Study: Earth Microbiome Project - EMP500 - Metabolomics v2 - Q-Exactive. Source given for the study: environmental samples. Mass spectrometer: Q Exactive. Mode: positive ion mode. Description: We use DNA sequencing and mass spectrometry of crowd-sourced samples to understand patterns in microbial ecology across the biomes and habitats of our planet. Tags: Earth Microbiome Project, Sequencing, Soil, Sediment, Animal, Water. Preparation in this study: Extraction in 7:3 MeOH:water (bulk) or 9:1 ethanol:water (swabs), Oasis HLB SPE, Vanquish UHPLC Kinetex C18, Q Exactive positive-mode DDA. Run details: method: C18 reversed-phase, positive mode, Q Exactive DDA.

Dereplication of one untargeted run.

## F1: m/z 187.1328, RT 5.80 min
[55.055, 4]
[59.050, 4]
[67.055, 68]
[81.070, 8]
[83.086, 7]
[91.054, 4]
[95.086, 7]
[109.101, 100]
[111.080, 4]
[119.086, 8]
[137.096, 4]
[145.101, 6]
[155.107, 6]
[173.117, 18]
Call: Ion C10H19O3+, likely [M+H]+ of C10H18O3; structure open.
Chance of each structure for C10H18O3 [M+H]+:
Methyl 9-oxononanoate, COC(=O)CCCCCCCC=O 0.22
something else 0.78
Assigned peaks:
59.050 C3H7O+
67.055 C5H7+
81.070 C6H9+
83.086 C6H11+
95.086 C7H11+
109.101 C8H13+
119.086 C9H11+
137.096 C9H13O+
155.107 C9H15O2+
173.117 C9H17O3+

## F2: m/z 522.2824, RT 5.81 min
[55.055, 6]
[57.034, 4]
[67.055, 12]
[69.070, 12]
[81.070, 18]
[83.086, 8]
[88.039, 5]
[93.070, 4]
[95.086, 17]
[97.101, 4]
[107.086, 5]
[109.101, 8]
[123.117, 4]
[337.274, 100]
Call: Composition C24H45NO9P+; not identified further.
Assigned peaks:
55.055 C4H7+
57.034 C3H5O+
67.055 C5H7+
69.070 C5H9+
81.070 C6H9+
83.086 C6H11+
88.039 C3H6NO2+
93.070 C7H9+
95.086 C7H11+
97.101 C7H13+
107.086 C8H11+
109.101 C8H13+
337.274 C21H37O3+

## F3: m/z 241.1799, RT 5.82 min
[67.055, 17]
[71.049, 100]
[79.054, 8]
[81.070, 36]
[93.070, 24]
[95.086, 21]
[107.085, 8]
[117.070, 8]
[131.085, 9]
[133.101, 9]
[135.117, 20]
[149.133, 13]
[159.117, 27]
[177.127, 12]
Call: Ion C14H25O3+, likely [M+H]+ of C14H24O3; structure open.
Chance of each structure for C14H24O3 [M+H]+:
methyl 12-methoxydodeca-9,11-dienoate, COC=CC=CCCCCCCCC(=O)OC 0.21
something else 0.79
Assigned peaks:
67.055 C5H7+
71.049 C4H7O+
79.054 C6H7+
81.070 C6H9+
93.070 C7H9+
95.086 C7H11+
107.085 C8H11+
117.070 C9H9+
131.085 C10H11+
149.133 C11H17+
159.117 C12H15+
177.127 C12H17O+

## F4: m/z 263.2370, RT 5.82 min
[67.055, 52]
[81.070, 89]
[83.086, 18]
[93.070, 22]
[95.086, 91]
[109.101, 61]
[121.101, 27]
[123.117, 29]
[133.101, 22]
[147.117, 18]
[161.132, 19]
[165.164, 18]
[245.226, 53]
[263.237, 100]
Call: Composition C18H31O+; not identified further.
Assigned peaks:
67.055 C5H7+
81.070 C6H9+
83.086 C6H11+
93.070 C7H9+
95.086 C7H11+
109.101 C8H13+
123.117 C9H15+
147.117 C11H15+
161.132 C12H17+
165.164 C12H21+
245.226 C18H29+
263.237 C18H31O+ (precursor)

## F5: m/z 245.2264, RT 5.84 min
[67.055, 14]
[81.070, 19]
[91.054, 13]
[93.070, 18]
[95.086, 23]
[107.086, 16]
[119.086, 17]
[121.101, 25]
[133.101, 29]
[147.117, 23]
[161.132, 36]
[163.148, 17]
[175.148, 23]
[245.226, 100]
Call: Composition C18H29+; not identified further.
Assigned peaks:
67.055 C5H7+
81.070 C6H9+
91.054 C7H7+
93.070 C7H9+
95.086 C7H11+
107.086 C8H11+
119.086 C9H11+
147.117 C11H15+
161.132 C12H17+
163.148 C12H19+
175.148 C13H19+
245.226 C18H29+ (precursor)

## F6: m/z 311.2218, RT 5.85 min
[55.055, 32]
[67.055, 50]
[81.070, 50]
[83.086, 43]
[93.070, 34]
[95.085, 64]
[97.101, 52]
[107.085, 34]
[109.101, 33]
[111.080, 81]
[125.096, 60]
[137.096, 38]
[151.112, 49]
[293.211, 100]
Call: Composition C18H31O4+; not identified further.
Assigned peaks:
55.055 C4H7+
67.055 C5H7+
81.070 C6H9+
83.086 C6H11+
93.070 C7H9+
95.085 C7H11+
97.101 C7H13+
107.085 C8H11+
109.101 C8H13+
111.080 C7H11O+
125.096 C8H13O+
137.096 C9H13O+
151.112 C10H15O+
293.211 C18H29O3+

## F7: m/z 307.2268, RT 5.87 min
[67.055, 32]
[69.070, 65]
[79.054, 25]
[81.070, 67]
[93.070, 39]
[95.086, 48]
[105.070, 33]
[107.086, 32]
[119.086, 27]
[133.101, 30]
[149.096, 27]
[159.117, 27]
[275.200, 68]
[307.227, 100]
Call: Composition C19H31O3+; not identified further.
Assigned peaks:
67.055 C5H7+
69.070 C5H9+
79.054 C6H7+
81.070 C6H9+
93.070 C7H9+
95.086 C7H11+
105.070 C8H9+
107.086 C8H11+
119.086 C9H11+
149.096 C10H13O+
159.117 C12H15+
275.200 C18H27O2+
307.227 C19H31O3+ (precursor)

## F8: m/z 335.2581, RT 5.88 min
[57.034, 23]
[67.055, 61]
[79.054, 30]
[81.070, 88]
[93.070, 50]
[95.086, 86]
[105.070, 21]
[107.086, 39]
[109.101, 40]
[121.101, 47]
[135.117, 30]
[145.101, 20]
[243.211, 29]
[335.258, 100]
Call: Composition C21H35O3+; not identified further.
Assigned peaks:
57.034 C3H5O+
67.055 C5H7+
79.054 C6H7+
81.070 C6H9+
93.070 C7H9+
95.086 C7H11+
105.070 C8H9+
107.086 C8H11+
109.101 C8H13+
145.101 C11H13+
243.211 C18H27+
335.258 C21H35O3+ (precursor)

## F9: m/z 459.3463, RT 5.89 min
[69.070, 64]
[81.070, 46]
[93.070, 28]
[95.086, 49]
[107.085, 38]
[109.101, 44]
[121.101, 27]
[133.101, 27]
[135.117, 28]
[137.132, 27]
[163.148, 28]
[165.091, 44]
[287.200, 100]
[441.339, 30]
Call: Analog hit: Ergosterol peroxide | CC(C)C(C)C=CC(C)C1CCC2C1(C)CCC1C23C=CC2(CC(O)CCC12C)OO3 | [M+H]+ | delta +30.0106 | +CH2O. Likely C29H46O4, observed as [M+H]+. The link is tentative.
Assigned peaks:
69.070 C5H9+
81.070 C6H9+
93.070 C7H9+
95.086 C7H11+
107.085 C8H11+
109.101 C8H13+
137.132 C10H17+
163.148 C12H19+
165.091 C10H13O2+

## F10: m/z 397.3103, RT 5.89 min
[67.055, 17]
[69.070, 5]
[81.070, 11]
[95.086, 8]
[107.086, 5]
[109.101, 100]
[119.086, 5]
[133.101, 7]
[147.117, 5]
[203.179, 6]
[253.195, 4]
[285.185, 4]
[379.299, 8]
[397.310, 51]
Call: Composition C27H41O2+; not identified further.
Assigned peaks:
67.055 C5H7+
69.070 C5H9+
81.070 C6H9+
95.086 C7H11+
107.086 C8H11+
109.101 C8H13+
119.086 C9H11+
147.117 C11H15+
203.179 C15H23+
285.185 C19H25O2+
379.299 C27H39O+
397.310 C27H41O2+ (precursor)

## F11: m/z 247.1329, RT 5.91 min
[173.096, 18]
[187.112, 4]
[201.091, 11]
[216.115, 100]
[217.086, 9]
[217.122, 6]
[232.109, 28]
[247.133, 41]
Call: Composition C15H19O3+; not identified further.
Assigned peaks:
173.096 C12H13O+
187.112 C13H15O+
201.091 C13H13O2+
216.115 C14H16O2+•
217.086 C13H13O3+
217.122 C14H17O2+
232.109 C14H16O3+•
247.133 C15H19O3+ (precursor)

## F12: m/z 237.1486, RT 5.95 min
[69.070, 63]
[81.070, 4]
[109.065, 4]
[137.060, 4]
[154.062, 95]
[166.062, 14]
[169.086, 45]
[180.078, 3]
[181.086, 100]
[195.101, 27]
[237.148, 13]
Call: Composition C14H21O3+; not identified further.
Assigned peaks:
69.070 C5H9+
109.065 C7H9O+
137.060 C8H9O2+
154.062 C8H10O3+•
166.062 C9H10O3+•
169.086 C9H13O3+
181.086 C10H13O3+
195.101 C11H15O3+
237.148 C14H21O3+ (precursor)

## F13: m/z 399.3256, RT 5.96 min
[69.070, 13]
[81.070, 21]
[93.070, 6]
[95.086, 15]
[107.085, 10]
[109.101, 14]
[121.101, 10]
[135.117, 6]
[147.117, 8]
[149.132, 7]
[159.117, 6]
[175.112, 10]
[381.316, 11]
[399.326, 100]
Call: Composition C27H43O2+; not identified further.
Assigned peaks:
69.070 C5H9+
81.070 C6H9+
93.070 C7H9+
95.086 C7H11+
107.085 C8H11+
109.101 C8H13+
147.117 C11H15+
149.132 C11H17+
159.117 C12H15+
175.112 C12H15O+
381.316 C27H41O+
399.326 C27H43O2+ (precursor)

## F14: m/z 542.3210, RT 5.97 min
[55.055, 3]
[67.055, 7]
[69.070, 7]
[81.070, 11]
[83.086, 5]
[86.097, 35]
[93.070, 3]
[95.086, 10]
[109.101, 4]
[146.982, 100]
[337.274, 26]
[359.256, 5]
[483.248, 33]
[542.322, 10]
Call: Ion C26H50NNaO7P+, likely [M+Na]+ of C26H50NO7P; structure open.
Assigned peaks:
67.055 C5H7+
69.070 C5H9+
81.070 C6H9+
83.086 C6H11+
86.097 C5H12N+
95.086 C7H11+
146.982 C2H5NaO4P+
337.274 C21H37O3+
359.256 C21H36NaO3+
483.248 C23H41NaO7P+
542.322 C26H50NNaO7P+ (precursor)

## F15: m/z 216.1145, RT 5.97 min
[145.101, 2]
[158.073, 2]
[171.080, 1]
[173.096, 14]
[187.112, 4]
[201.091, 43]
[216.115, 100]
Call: No confident match or formula.

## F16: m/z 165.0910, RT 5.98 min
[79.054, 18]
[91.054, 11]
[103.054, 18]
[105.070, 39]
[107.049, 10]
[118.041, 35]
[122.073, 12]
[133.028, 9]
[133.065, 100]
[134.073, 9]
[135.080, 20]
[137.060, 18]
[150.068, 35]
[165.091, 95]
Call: Composition C10H13O2+; not identified further.
Assigned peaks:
79.054 C6H7+
91.054 C7H7+
103.054 C8H7+
105.070 C8H9+
107.049 C7H7O+
118.041 C8H6O+•
122.073 C8H10O+•
133.065 C9H9O+
135.080 C9H11O+
137.060 C8H9O2+
150.068 C9H10O2+•
165.091 C10H13O2+ (precursor)

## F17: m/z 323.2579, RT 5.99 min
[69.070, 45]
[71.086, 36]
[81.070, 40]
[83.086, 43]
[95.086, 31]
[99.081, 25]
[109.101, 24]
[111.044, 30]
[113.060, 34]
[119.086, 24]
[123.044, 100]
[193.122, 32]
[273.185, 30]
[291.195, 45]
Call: Composition C20H35O3+; not identified further.
Assigned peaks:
69.070 C5H9+
71.086 C5H11+
81.070 C6H9+
83.086 C6H11+
95.086 C7H11+
99.081 C6H11O+
109.101 C8H13+
111.044 C6H7O2+
113.060 C6H9O2+
119.086 C9H11+
123.044 C7H7O2+
193.122 C12H17O2+

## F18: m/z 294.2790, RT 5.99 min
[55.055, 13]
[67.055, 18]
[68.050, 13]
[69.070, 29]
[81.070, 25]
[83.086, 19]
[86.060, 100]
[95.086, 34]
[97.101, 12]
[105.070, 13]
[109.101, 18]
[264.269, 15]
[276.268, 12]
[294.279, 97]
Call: Composition C19H36NO+; not identified further.
Assigned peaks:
55.055 C4H7+
67.055 C5H7+
68.050 C4H6N+
69.070 C5H9+
81.070 C6H9+
83.086 C6H11+
86.060 C4H8NO+
95.086 C7H11+
97.101 C7H13+
105.070 C8H9+
109.101 C8H13+
264.269 C18H34N+
276.268 C19H34N+
294.279 C19H36NO+ (precursor)

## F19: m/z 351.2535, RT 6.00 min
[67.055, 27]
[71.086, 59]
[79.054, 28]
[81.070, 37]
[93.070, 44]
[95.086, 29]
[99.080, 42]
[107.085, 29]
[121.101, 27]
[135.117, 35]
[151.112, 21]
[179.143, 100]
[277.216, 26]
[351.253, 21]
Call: Composition C21H35O4+; not identified further.
Assigned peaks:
67.055 C5H7+
71.086 C5H11+
79.054 C6H7+
81.070 C6H9+
93.070 C7H9+
95.086 C7H11+
99.080 C6H11O+
107.085 C8H11+
151.112 C10H15O+
179.143 C12H19O+
277.216 C18H29O2+
351.253 C21H35O4+ (precursor)

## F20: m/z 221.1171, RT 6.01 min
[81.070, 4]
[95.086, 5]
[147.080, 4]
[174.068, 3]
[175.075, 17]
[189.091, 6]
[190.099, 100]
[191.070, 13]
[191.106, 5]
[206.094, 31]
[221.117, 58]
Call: Composition C13H17O3+; not identified further.
Assigned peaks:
81.070 C6H9+
95.086 C7H11+
175.075 C11H11O2+
189.091 C12H13O2+
190.099 C12H14O2+•
191.070 C11H11O3+
191.106 C12H15O2+
206.094 C12H14O3+•
221.117 C13H17O3+ (precursor)

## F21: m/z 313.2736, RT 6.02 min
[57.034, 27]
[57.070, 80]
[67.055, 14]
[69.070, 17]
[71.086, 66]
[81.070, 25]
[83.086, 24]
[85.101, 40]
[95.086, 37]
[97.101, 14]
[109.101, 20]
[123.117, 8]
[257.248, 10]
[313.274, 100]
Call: Composition C19H37O3+; not identified further. Likely class: Glycerolipids.
Assigned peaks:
57.034 C3H5O+
57.070 C4H9+
67.055 C5H7+
69.070 C5H9+
71.086 C5H11+
81.070 C6H9+
83.086 C6H11+
85.101 C6H13+
95.086 C7H11+
97.101 C7H13+
109.101 C8H13+
123.117 C9H15+
257.248 C16H33O2+
313.274 C19H37O3+ (precursor)

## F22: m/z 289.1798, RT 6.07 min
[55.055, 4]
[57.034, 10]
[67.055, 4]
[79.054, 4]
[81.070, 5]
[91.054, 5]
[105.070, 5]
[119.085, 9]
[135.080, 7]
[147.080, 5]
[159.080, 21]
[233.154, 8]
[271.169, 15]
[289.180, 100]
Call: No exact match. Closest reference: FA 18:4;O ([M+H-H2O]+ 275.2006), shifted by +13.9793 (+O -H2). Ion formula C18H25O3+. Treat the relationship as a lead only.
Assigned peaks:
55.055 C4H7+
57.034 C3H5O+
67.055 C5H7+
79.054 C6H7+
81.070 C6H9+
91.054 C7H7+
105.070 C8H9+
119.085 C9H11+
135.080 C9H11O+
147.080 C10H11O+
159.080 C11H11O+
233.154 C15H21O2+
271.169 C18H23O2+
289.180 C18H25O3+ (precursor)

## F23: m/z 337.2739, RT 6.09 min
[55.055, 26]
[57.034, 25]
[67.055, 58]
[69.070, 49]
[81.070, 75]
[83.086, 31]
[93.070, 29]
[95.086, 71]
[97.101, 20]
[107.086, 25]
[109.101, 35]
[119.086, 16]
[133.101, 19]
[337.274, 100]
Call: Composition C21H37O3+; not identified further.
Assigned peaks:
55.055 C4H7+
57.034 C3H5O+
67.055 C5H7+
69.070 C5H9+
81.070 C6H9+
83.086 C6H11+
93.070 C7H9+
95.086 C7H11+
97.101 C7H13+
107.086 C8H11+
109.101 C8H13+
119.086 C9H11+
337.274 C21H37O3+ (precursor)

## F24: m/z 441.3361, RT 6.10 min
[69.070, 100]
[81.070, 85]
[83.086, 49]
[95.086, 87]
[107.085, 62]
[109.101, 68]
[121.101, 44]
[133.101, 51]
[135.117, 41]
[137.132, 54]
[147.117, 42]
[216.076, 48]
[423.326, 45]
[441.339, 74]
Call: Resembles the [M+H]+ spectrum of Ergosterol peroxide (CC(C)C(C)C=CC(C)C1CCC2C1(C)CCC1C23C=CC2(CC(O)CCC12C)OO3, m/z 429.3363); the precursor differs by +C. Likely C29H44O3, observed as [M+H]+. The link is tentative.
Assigned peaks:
69.070 C5H9+
81.070 C6H9+
83.086 C6H11+
95.086 C7H11+
107.085 C8H11+
109.101 C8H13+
137.132 C10H17+
147.117 C11H15+
423.326 C29H43O2+
441.339 C29H45O3+ (precursor)

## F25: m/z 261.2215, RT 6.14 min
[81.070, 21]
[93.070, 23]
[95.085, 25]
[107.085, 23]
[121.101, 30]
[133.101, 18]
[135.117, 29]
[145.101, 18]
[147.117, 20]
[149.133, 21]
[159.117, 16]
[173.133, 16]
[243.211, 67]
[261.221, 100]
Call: Composition C18H29O+; not identified further.
Assigned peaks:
81.070 C6H9+
93.070 C7H9+
95.085 C7H11+
107.085 C8H11+
145.101 C11H13+
147.117 C11H15+
149.133 C11H17+
159.117 C12H15+
173.133 C13H17+
243.211 C18H27+
261.221 C18H29O+ (precursor)

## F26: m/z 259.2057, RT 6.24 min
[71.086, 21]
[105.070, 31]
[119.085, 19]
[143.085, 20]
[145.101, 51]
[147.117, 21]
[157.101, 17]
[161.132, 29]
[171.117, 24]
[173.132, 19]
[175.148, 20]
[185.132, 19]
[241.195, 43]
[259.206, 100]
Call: Composition C18H27O+; not identified further.
Assigned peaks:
71.086 C5H11+
105.070 C8H9+
119.085 C9H11+
143.085 C11H11+
145.101 C11H13+
147.117 C11H15+
157.101 C12H13+
161.132 C12H17+
171.117 C13H15+
173.132 C13H17+
175.148 C13H19+
185.132 C14H17+
241.195 C18H25+
259.206 C18H27O+ (precursor)

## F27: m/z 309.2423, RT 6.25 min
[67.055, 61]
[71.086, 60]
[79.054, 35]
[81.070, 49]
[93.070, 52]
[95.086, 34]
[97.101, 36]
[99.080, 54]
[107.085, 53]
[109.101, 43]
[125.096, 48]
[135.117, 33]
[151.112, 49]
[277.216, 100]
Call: Composition C19H33O3+; not identified further.
Assigned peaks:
67.055 C5H7+
71.086 C5H11+
79.054 C6H7+
81.070 C6H9+
93.070 C7H9+
95.086 C7H11+
97.101 C7H13+
99.080 C6H11O+
107.085 C8H11+
109.101 C8H13+
125.096 C8H13O+
151.112 C10H15O+
277.216 C18H29O2+

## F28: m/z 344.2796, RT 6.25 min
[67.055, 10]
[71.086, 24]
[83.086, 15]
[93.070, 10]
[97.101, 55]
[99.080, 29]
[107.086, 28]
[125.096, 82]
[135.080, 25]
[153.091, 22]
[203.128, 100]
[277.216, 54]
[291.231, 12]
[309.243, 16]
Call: Composition C19H38NO4+; not identified further.
Assigned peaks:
67.055 C5H7+
71.086 C5H11+
83.086 C6H11+
93.070 C7H9+
97.101 C7H13+
99.080 C6H11O+
107.086 C8H11+
125.096 C8H13O+
135.080 C9H11O+
153.091 C9H13O2+
203.128 C10H19O4+
277.216 C18H29O2+
291.231 C19H31O2+
309.243 C19H33O3+

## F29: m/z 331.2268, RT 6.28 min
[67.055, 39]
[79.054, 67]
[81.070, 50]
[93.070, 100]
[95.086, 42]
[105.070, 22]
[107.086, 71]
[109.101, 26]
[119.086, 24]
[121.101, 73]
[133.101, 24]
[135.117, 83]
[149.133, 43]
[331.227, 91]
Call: Composition C21H31O3+; not identified further.
Assigned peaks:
67.055 C5H7+
79.054 C6H7+
81.070 C6H9+
93.070 C7H9+
95.086 C7H11+
105.070 C8H9+
107.086 C8H11+
109.101 C8H13+
119.086 C9H11+
149.133 C11H17+
331.227 C21H31O3+ (precursor)

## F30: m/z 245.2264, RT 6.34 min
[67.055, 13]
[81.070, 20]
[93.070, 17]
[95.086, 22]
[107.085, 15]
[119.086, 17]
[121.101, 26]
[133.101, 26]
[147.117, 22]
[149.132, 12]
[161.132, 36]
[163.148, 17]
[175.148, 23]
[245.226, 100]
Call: Composition C18H29+; not identified further.
Assigned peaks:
67.055 C5H7+
81.070 C6H9+
93.070 C7H9+
95.086 C7H11+
107.085 C8H11+
119.086 C9H11+
147.117 C11H15+
149.132 C11H17+
161.132 C12H17+
163.148 C12H19+
175.148 C13H19+
245.226 C18H29+ (precursor)

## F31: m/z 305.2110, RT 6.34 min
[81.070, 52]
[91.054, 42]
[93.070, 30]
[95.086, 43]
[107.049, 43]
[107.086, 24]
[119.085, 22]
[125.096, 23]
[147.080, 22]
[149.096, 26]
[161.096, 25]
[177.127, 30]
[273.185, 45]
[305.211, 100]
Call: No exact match. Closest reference: FA 18:3;O2 ([M+H-H2O]+ 293.2111), shifted by +12.0000 (+C). Ion formula C19H29O3+. The formula is firmer than the structure.
Assigned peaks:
81.070 C6H9+
91.054 C7H7+
93.070 C7H9+
95.086 C7H11+
107.049 C7H7O+
107.086 C8H11+
119.085 C9H11+
125.096 C8H13O+
147.080 C10H11O+
149.096 C10H13O+
161.096 C11H13O+
177.127 C12H17O+
305.211 C19H29O3+ (precursor)

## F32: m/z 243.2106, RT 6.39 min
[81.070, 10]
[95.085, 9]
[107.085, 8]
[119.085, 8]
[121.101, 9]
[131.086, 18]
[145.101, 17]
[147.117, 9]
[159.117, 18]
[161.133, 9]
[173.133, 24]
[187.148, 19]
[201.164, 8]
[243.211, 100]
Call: Composition C18H27+; not identified further.
Chance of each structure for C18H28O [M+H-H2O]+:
CCC=CCC=CCC=CC=CC(O)CC=CCC (in silico) 0.04
CCC=CCC=CC=CC(O)CC=CCC=CCC (in silico) 0.03
CCC=CCC=CCC=CCC=CC=CC(O)CC (in silico) 0.03
something else 0.90
Assigned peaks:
81.070 C6H9+
95.085 C7H11+
107.085 C8H11+
119.085 C9H11+
131.086 C10H11+
145.101 C11H13+
147.117 C11H15+
159.117 C12H15+
161.133 C12H17+
173.133 C13H17+
187.148 C14H19+
201.164 C15H21+
243.211 C18H27+ (precursor)

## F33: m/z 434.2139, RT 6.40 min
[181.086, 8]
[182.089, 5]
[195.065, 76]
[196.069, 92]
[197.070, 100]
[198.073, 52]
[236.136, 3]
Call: No confident match or formula.
